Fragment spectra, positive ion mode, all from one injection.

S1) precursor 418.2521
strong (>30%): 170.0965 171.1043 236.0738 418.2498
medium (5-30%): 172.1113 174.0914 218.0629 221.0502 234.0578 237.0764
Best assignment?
Likely formula C23H35N3O2S ([M+H]+, ion C23H36N3O2S+). Class: Naphthalenes. Observed at 37.7 min.
Annotated peaks: 418.2498 precursor | 236.0738 C12H14NO2S+ | 234.0578 C12H12NO2S+ | 172.1113 C12H14N+ | 170.0965 C12H12N+

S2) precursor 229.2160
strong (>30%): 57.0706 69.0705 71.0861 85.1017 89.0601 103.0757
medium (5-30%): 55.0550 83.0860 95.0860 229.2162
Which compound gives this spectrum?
[M+H]+ of C14H28O2. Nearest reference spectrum Myristic acid, CCCCCCCCCCCCCC(=O)O; the fit is partial, so an isomer is as likely. Ambiguous: FA 14:0 fits too. (Lipids and lipid-like molecules > Fatty Acyls). Observed at 38.5 min.
Annotated peaks: 229.2162 precursor | 103.0757 C5H11O2+ | 95.0860 C7H11+ | 85.1017 C6H13+ | 83.0860 C6H11+ | 71.0861 C5H11+ | 69.0705 C5H9+ | 57.0706 C4H9+ | 55.0550 C4H7+

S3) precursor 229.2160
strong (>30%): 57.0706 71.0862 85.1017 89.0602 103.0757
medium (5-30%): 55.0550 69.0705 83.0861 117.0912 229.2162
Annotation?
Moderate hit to Myristic acid, CCCCCCCCCCCCCC(=O)O; C14H28O2 as [M+H]+. The formula is firmer than the structure. Ambiguous: FA 14:0 fits too. Belongs to Lipids and lipid-like molecules > Fatty Acyls. Observed at 38.5 min.
Annotated peaks: 229.2162 precursor | 103.0757 C5H11O2+ | 85.1017 C6H13+ | 83.0861 C6H11+ | 71.0862 C5H11+ | 69.0705 C5H9+ | 57.0706 C4H9+ | 55.0550 C4H7+

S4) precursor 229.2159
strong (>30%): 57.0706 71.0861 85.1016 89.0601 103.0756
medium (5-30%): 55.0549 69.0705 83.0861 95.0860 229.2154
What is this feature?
Tentative: Myristic acid (C14H28O2, [M+H]+), CCCCCCCCCCCCCC(=O)O, or a close isomer. Could also be FA 14:0. Class: Lipids and lipid-like molecules / Fatty Acyls. Observed at 38.6 min.
Annotated peaks: 229.2154 precursor | 103.0756 C5H11O2+ | 95.0860 C7H11+ | 85.1016 C6H13+ | 83.0861 C6H11+ | 71.0861 C5H11+ | 69.0705 C5H9+ | 57.0706 C4H9+ | 55.0549 C4H7+

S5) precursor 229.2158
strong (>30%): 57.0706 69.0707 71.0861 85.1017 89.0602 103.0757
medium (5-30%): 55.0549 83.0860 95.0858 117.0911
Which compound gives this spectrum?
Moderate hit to Myristic acid, CCCCCCCCCCCCCC(=O)O; C14H28O2 as [M+H]+. The formula is firmer than the structure. Shorthand FA 14:0. Ambiguous: FA 14:0 fits too. Compound class: Lipids and lipid-like molecules > Fatty Acyls. Observed at 38.7 min.
Annotated peaks: 103.0757 C5H11O2+ | 95.0858 C7H11+ | 85.1017 C6H13+ | 83.0860 C6H11+ | 71.0861 C5H11+ | 69.0707 C5H9+ | 57.0706 C4H9+ | 55.0549 C4H7+

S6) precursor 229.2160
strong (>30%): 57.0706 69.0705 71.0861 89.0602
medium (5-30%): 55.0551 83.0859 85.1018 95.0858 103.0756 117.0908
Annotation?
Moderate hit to Myristic acid, CCCCCCCCCCCCCC(=O)O; C14H28O2 as [M+H]+. The formula is firmer than the structure. Ambiguous: FA 14:0 fits too. Class: Lipids and lipid-like molecules > Fatty Acyls. Observed at 38.4 min.
Annotated peaks: 103.0756 C5H11O2+ | 95.0858 C7H11+ | 85.1018 C6H13+ | 83.0859 C6H11+ | 71.0861 C5H11+ | 69.0705 C5H9+ | 57.0706 C4H9+ | 55.0551 C4H7+

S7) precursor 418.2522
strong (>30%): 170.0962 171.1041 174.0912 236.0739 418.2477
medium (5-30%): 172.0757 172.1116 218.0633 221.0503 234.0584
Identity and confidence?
Likely formula C23H35N3O2S ([M+H]+, ion C23H36N3O2S+). Class: Naphthalenes. Observed at 37.8 min.
Annotated peaks: 236.0739 C12H14NO2S+ | 234.0584 C12H12NO2S+ | 218.0633 C12H12NOS+ | 172.1116 C12H14N+ | 172.0757 C11H10NO+ | 170.0962 C12H12N+

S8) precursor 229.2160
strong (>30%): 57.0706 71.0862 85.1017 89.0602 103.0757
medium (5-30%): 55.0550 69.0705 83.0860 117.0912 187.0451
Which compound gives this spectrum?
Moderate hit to Myristic acid, CCCCCCCCCCCCCC(=O)O; C14H28O2 as [M+H]+. The formula is firmer than the structure. The spectrum does not separate it from FA 14:0. Belongs to Fatty Acyls. Observed at 38.7 min.
Annotated peaks: 103.0757 C5H11O2+ | 85.1017 C6H13+ | 83.0860 C6H11+ | 71.0862 C5H11+ | 69.0705 C5H9+ | 57.0706 C4H9+ | 55.0550 C4H7+

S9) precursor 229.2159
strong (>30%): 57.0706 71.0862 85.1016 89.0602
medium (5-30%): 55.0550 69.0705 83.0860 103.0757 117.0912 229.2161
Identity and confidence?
C14H28O2, [M+H]+: Myristic acid or an isomer (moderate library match). C(CC)CCCCCCCCCCC(=O)O The spectrum does not separate it from FA 14:0. Belongs to Lipids and lipid-like molecules > Fatty Acyls. Observed at 38.9 min.
Annotated peaks: 229.2161 precursor | 103.0757 C5H11O2+ | 85.1016 C6H13+ | 83.0860 C6H11+ | 71.0862 C5H11+ | 69.0705 C5H9+ | 57.0706 C4H9+ | 55.0550 C4H7+

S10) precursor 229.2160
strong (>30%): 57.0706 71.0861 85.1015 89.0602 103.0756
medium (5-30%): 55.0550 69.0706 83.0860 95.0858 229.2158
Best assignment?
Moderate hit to Myristic acid, CCCCCCCCCCCCCC(=O)O; C14H28O2 as [M+H]+. The formula is firmer than the structure. The spectrum does not separate it from FA 14:0. (Fatty Acyls). Observed at 38.5 min.
Annotated peaks: 229.2158 precursor | 103.0756 C5H11O2+ | 95.0858 C7H11+ | 85.1015 C6H13+ | 83.0860 C6H11+ | 71.0861 C5H11+ | 69.0706 C5H9+ | 57.0706 C4H9+ | 55.0550 C4H7+

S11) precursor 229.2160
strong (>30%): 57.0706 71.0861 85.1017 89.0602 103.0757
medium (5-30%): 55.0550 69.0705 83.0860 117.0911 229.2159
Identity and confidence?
Formula C14H28O2, ion [M+H]+. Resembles Myristic acid (CCCCCCCCCCCCCC(=O)O) but not peak for peak; possibly an isomer. Lipid shorthand: FA 14:0. Ambiguous: FA 14:0 fits too. (Fatty Acyls). Observed at 38.4 min.
Annotated peaks: 229.2159 precursor | 103.0757 C5H11O2+ | 85.1017 C6H13+ | 83.0860 C6H11+ | 71.0861 C5H11+ | 69.0705 C5H9+ | 57.0706 C4H9+ | 55.0550 C4H7+

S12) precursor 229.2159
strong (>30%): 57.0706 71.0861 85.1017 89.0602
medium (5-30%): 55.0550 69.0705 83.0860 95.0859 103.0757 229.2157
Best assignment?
Level 3: C14H28O2 | [M+H]+ | Myristic acid or isomer | CCCCCCCCCCCCCC(=O)O Shorthand FA 14:0. Alternative with the same formula: FA 14:0. Compound class: Lipids and lipid-like molecules > Fatty Acyls. Observed at 38.7 min.
Annotated peaks: 229.2157 precursor | 103.0757 C5H11O2+ | 95.0859 C7H11+ | 85.1017 C6H13+ | 83.0860 C6H11+ | 71.0861 C5H11+ | 69.0705 C5H9+ | 57.0706 C4H9+ | 55.0550 C4H7+

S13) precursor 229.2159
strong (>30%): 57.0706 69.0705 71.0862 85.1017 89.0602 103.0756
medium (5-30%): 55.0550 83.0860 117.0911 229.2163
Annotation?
C14H28O2, [M+H]+: Myristic acid or an isomer (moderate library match). C(CCCCCCCCCCCC)C(=O)O Alternative with the same formula: FA 14:0. (Lipids and lipid-like molecules > Fatty Acyls). Observed at 38.7 min.
Annotated peaks: 229.2163 precursor | 103.0756 C5H11O2+ | 85.1017 C6H13+ | 83.0860 C6H11+ | 71.0862 C5H11+ | 69.0705 C5H9+ | 57.0706 C4H9+ | 55.0550 C4H7+

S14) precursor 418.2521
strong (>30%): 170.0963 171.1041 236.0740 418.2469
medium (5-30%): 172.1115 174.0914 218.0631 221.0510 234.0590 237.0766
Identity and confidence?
Likely formula C23H35N3O2S ([M+H]+, ion C23H36N3O2S+). Class: Naphthalenes. Observed at 37.7 min.
Annotated peaks: 236.0740 C12H14NO2S+ | 234.0590 C12H12NO2S+ | 172.1115 C12H14N+ | 170.0963 C12H12N+

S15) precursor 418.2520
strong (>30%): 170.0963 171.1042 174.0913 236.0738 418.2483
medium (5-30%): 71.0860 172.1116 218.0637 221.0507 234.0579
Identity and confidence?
Likely formula C23H35N3O2S ([M+H]+, ion C23H36N3O2S+). Class: Naphthalenes. Observed at 37.7 min.
Annotated peaks: 236.0738 C12H14NO2S+ | 234.0579 C12H12NO2S+ | 218.0637 C12H12NOS+ | 172.1116 C12H14N+ | 170.0963 C12H12N+ | 71.0860 C5H11+

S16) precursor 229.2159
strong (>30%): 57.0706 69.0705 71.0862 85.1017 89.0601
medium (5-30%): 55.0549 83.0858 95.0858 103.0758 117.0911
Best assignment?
C14H28O2, [M+H]+: Myristic acid or an isomer (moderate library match). CCCCCCCCCCCCCC(=O)O Ambiguous: FA 14:0 fits too. Belongs to Lipids and lipid-like molecules / Fatty Acyls. Observed at 38.7 min.
Annotated peaks: 103.0758 C5H11O2+ | 95.0858 C7H11+ | 85.1017 C6H13+ | 83.0858 C6H11+ | 71.0862 C5H11+ | 69.0705 C5H9+ | 57.0706 C4H9+ | 55.0549 C4H7+

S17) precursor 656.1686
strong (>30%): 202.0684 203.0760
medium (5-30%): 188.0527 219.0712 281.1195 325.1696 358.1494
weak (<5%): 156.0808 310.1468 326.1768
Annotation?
Unknown. Observed at 39.6 min.

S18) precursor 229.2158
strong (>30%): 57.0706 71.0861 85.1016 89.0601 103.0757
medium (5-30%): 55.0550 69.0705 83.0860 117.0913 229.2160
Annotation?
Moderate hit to Myristic acid, CCCCCCCCCCCCCC(=O)O; C14H28O2 as [M+H]+. The formula is firmer than the structure. The spectrum does not separate it from FA 14:0. Compound class: Fatty Acyls. Observed at 38.6 min.
Annotated peaks: 229.2160 precursor | 103.0757 C5H11O2+ | 85.1016 C6H13+ | 83.0860 C6H11+ | 71.0861 C5H11+ | 69.0705 C5H9+ | 57.0706 C4H9+ | 55.0550 C4H7+

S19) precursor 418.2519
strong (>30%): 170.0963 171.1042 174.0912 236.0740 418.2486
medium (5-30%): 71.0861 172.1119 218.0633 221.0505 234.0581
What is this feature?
Likely formula C23H35N3O2S ([M+H]+, ion C23H36N3O2S+). Class: Naphthalenes. Observed at 37.7 min.
Annotated peaks: 236.0740 C12H14NO2S+ | 234.0581 C12H12NO2S+ | 218.0633 C12H12NOS+ | 172.1119 C12H14N+ | 170.0963 C12H12N+ | 71.0861 C5H11+

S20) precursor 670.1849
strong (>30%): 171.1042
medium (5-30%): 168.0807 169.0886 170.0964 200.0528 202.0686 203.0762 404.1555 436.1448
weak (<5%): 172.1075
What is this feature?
No confident match or formula. Observed at 39.4 min.

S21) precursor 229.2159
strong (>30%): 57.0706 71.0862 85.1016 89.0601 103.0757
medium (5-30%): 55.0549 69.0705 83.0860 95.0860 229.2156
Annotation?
Tentative: Myristic acid (C14H28O2, [M+H]+), C(CCCCC)CCCCCCCC(=O)O, or a close isomer. Lipid shorthand: FA 14:0. Ambiguous: FA 14:0 fits too. Compound class: Lipids and lipid-like molecules > Fatty Acyls. Observed at 38.5 min.
Annotated peaks: 229.2156 precursor | 103.0757 C5H11O2+ | 95.0860 C7H11+ | 85.1016 C6H13+ | 83.0860 C6H11+ | 71.0862 C5H11+ | 69.0705 C5H9+ | 57.0706 C4H9+ | 55.0549 C4H7+

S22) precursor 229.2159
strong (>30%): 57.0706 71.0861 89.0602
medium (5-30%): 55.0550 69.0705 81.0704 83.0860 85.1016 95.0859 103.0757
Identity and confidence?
Formula C14H28O2, ion [M+H]+. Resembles Myristic acid (C(CCCCCCCCCCC)CC(=O)O) but not peak for peak; possibly an isomer. Could also be FA 14:0. Compound class: Fatty Acyls. Observed at 38.4 min.
Annotated peaks: 103.0757 C5H11O2+ | 95.0859 C7H11+ | 85.1016 C6H13+ | 83.0860 C6H11+ | 81.0704 C6H9+ | 71.0861 C5H11+ | 69.0705 C5H9+ | 57.0706 C4H9+ | 55.0550 C4H7+

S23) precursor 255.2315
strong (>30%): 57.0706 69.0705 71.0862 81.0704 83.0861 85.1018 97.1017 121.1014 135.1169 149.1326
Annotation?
Ion formula C16H31O2+; adduct and structure open. Class: Fatty Acyls. Observed at 38.9 min.
Annotated peaks: 135.1169 C10H15+ | 121.1014 C9H13+ | 97.1017 C7H13+ | 85.1018 C6H13+ | 83.0861 C6H11+ | 81.0704 C6H9+ | 71.0862 C5H11+ | 69.0705 C5H9+ | 57.0706 C4H9+

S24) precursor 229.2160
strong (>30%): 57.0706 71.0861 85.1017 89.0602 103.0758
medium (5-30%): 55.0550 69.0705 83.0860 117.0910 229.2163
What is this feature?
Formula C14H28O2, ion [M+H]+. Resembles Myristic acid (CCCCCCCCCCCCCC(=O)O) but not peak for peak; possibly an isomer. Lipid shorthand: FA 14:0. Alternative with the same formula: FA 14:0. Compound class: Fatty Acyls. Observed at 38.7 min.
Annotated peaks: 229.2163 precursor | 103.0758 C5H11O2+ | 85.1017 C6H13+ | 83.0860 C6H11+ | 71.0861 C5H11+ | 69.0705 C5H9+ | 57.0706 C4H9+ | 55.0550 C4H7+

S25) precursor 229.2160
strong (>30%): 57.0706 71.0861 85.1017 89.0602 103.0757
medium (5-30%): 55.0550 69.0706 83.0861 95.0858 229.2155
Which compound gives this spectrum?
Tentative: Myristic acid (C14H28O2, [M+H]+), CCCCCCCCCCCCCC(=O)O, or a close isomer. Ambiguous: FA 14:0 fits too. (Fatty Acyls). Observed at 38.6 min.
Annotated peaks: 229.2155 precursor | 103.0757 C5H11O2+ | 95.0858 C7H11+ | 85.1017 C6H13+ | 83.0861 C6H11+ | 71.0861 C5H11+ | 69.0706 C5H9+ | 57.0706 C4H9+ | 55.0550 C4H7+

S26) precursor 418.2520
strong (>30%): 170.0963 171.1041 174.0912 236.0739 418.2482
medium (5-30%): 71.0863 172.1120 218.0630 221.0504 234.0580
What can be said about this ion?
Likely formula C23H35N3O2S ([M+H]+, ion C23H36N3O2S+). Class: Naphthalenes. Observed at 37.8 min.
Annotated peaks: 236.0739 C12H14NO2S+ | 234.0580 C12H12NO2S+ | 172.1120 C12H14N+ | 170.0963 C12H12N+ | 71.0863 C5H11+

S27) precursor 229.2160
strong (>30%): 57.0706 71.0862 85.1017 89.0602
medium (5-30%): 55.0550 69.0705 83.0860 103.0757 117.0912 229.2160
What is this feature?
Formula C14H28O2, ion [M+H]+. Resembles Myristic acid (CCCCCCCCCCCCCC(=O)O) but not peak for peak; possibly an isomer. Shorthand FA 14:0. Ambiguous: FA 14:0 fits too. Compound class: Fatty Acyls. Observed at 38.5 min.
Annotated peaks: 229.2160 precursor | 103.0757 C5H11O2+ | 85.1017 C6H13+ | 83.0860 C6H11+ | 71.0862 C5H11+ | 69.0705 C5H9+ | 57.0706 C4H9+ | 55.0550 C4H7+

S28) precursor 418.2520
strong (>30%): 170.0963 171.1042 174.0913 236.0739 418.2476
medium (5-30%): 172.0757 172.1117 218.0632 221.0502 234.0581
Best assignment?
Likely formula C23H35N3O2S ([M+H]+, ion C23H36N3O2S+). Class: Naphthalenes. Observed at 37.8 min.
Annotated peaks: 236.0739 C12H14NO2S+ | 234.0581 C12H12NO2S+ | 172.1117 C12H14N+ | 172.0757 C11H10NO+ | 170.0963 C12H12N+

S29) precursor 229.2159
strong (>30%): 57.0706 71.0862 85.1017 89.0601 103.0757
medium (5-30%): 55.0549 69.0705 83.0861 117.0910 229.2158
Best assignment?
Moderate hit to Myristic acid, CCCCCCCCCCCCCC(=O)O; C14H28O2 as [M+H]+. The formula is firmer than the structure. The spectrum does not separate it from FA 14:0. Belongs to Lipids and lipid-like molecules / Fatty Acyls. Observed at 38.6 min.
Annotated peaks: 229.2158 precursor | 103.0757 C5H11O2+ | 85.1017 C6H13+ | 83.0861 C6H11+ | 71.0862 C5H11+ | 69.0705 C5H9+ | 57.0706 C4H9+ | 55.0549 C4H7+

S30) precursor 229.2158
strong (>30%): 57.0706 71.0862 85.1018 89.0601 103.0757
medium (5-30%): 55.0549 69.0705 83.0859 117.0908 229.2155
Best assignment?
[M+H]+ of C14H28O2. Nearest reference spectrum Myristic acid, C(CCCCCCCCCCC)CC(=O)O; the fit is partial, so an isomer is as likely. The isomer FA 14:0 fits about as well. Compound class: Lipids and lipid-like molecules / Fatty Acyls. Observed at 38.6 min.
Annotated peaks: 229.2155 precursor | 103.0757 C5H11O2+ | 85.1018 C6H13+ | 83.0859 C6H11+ | 71.0862 C5H11+ | 69.0705 C5H9+ | 57.0706 C4H9+ | 55.0549 C4H7+

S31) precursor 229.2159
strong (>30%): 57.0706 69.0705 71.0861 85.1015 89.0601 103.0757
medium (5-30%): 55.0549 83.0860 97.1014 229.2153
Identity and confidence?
C14H28O2, [M+H]+: Myristic acid or an isomer (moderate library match). CCCCCCCCCCCCCC(=O)O Shorthand FA 14:0. The spectrum does not separate it from FA 14:0. (Lipids and lipid-like molecules / Fatty Acyls). Observed at 38.4 min.
Annotated peaks: 229.2153 precursor | 103.0757 C5H11O2+ | 97.1014 C7H13+ | 85.1015 C6H13+ | 83.0860 C6H11+ | 71.0861 C5H11+ | 69.0705 C5H9+ | 57.0706 C4H9+ | 55.0549 C4H7+

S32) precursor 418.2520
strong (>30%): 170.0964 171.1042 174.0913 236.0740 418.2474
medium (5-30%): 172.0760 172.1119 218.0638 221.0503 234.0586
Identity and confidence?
Likely formula C23H35N3O2S ([M+H]+, ion C23H36N3O2S+). Class: Naphthalenes. Observed at 37.7 min.
Annotated peaks: 236.0740 C12H14NO2S+ | 234.0586 C12H12NO2S+ | 218.0638 C12H12NOS+ | 172.1119 C12H14N+ | 172.0760 C11H10NO+ | 170.0964 C12H12N+

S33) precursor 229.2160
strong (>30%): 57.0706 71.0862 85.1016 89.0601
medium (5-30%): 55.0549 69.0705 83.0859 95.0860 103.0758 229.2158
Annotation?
Tentative: Myristic acid (C14H28O2, [M+H]+), CCCCCCCCCCCCCC(=O)O, or a close isomer. Ambiguous: FA 14:0 fits too. Belongs to Fatty Acyls. Observed at 38.6 min.
Annotated peaks: 229.2158 precursor | 103.0758 C5H11O2+ | 95.0860 C7H11+ | 85.1016 C6H13+ | 83.0859 C6H11+ | 71.0862 C5H11+ | 69.0705 C5H9+ | 57.0706 C4H9+ | 55.0549 C4H7+

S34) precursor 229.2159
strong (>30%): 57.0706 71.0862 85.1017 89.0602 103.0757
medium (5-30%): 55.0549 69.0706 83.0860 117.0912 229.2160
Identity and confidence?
C14H28O2, [M+H]+: Myristic acid or an isomer (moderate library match). CCCCCCCCCCCCCC(=O)O Lipid shorthand: FA 14:0. Ambiguous: FA 14:0 fits too. Compound class: Fatty Acyls. Observed at 38.8 min.
Annotated peaks: 229.2160 precursor | 103.0757 C5H11O2+ | 85.1017 C6H13+ | 83.0860 C6H11+ | 71.0862 C5H11+ | 69.0706 C5H9+ | 57.0706 C4H9+ | 55.0549 C4H7+

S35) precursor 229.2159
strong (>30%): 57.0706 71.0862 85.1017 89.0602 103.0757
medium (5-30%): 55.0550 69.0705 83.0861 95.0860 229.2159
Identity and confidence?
Formula C14H28O2, ion [M+H]+. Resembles Myristic acid (CCCCCCCCCCCCCC(=O)O) but not peak for peak; possibly an isomer. Shorthand FA 14:0. Alternative with the same formula: FA 14:0. Compound class: Fatty Acyls. Observed at 38.6 min.
Annotated peaks: 229.2159 precursor | 103.0757 C5H11O2+ | 95.0860 C7H11+ | 85.1017 C6H13+ | 83.0861 C6H11+ | 71.0862 C5H11+ | 69.0705 C5H9+ | 57.0706 C4H9+ | 55.0550 C4H7+

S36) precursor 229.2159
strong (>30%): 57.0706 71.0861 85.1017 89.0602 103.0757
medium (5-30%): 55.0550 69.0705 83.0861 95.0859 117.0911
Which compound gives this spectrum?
Formula C14H28O2, ion [M+H]+. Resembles Myristic acid (CCCCCCCCCCCCCC(=O)O) but not peak for peak; possibly an isomer. Alternative with the same formula: FA 14:0. Belongs to Lipids and lipid-like molecules / Fatty Acyls. Observed at 38.4 min.
Annotated peaks: 103.0757 C5H11O2+ | 95.0859 C7H11+ | 85.1017 C6H13+ | 83.0861 C6H11+ | 71.0861 C5H11+ | 69.0705 C5H9+ | 57.0706 C4H9+ | 55.0550 C4H7+

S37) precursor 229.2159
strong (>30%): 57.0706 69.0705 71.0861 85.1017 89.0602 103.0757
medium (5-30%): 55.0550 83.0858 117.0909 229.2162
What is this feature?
Formula C14H28O2, ion [M+H]+. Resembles Myristic acid (CCCCCCCCCCCCCC(=O)O) but not peak for peak; possibly an isomer. Lipid shorthand: FA 14:0. Alternative with the same formula: FA 14:0. Class: Fatty Acyls. Observed at 38.6 min.
Annotated peaks: 229.2162 precursor | 103.0757 C5H11O2+ | 85.1017 C6H13+ | 83.0858 C6H11+ | 71.0861 C5H11+ | 69.0705 C5H9+ | 57.0706 C4H9+ | 55.0550 C4H7+

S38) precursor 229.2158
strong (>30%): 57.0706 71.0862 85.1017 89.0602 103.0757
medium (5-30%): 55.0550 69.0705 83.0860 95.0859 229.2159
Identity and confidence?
Level 3: C14H28O2 | [M+H]+ | Myristic acid or isomer | CCCCCCCCCCCCCC(=O)O Alternative with the same formula: FA 14:0. Belongs to Lipids and lipid-like molecules / Fatty Acyls. Observed at 38.5 min.
Annotated peaks: 229.2159 precursor | 103.0757 C5H11O2+ | 95.0859 C7H11+ | 85.1017 C6H13+ | 83.0860 C6H11+ | 71.0862 C5H11+ | 69.0705 C5H9+ | 57.0706 C4H9+ | 55.0550 C4H7+

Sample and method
Source given for the study: environmental samples
Method: carbonyl derivatization
Title: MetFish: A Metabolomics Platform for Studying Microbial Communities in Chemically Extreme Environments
